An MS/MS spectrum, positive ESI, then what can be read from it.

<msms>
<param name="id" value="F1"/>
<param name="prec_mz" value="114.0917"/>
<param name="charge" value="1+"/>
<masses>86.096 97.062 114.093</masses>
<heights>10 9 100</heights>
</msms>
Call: The ion is C6H12NO+. This ion alone may not settle the call. Estimated probability 0.90. Elutes at 3.3 min.
Fragment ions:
  m/z 86.096 C5H12N+
  m/z 114.093 C6H12NO+ precursor

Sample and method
MS platform: maXis
Study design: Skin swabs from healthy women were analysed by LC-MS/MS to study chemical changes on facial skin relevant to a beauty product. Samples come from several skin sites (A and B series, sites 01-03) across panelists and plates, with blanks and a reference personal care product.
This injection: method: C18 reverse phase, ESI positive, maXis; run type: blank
Title: Shiseido skin samples
Keywords: skin, beauty products
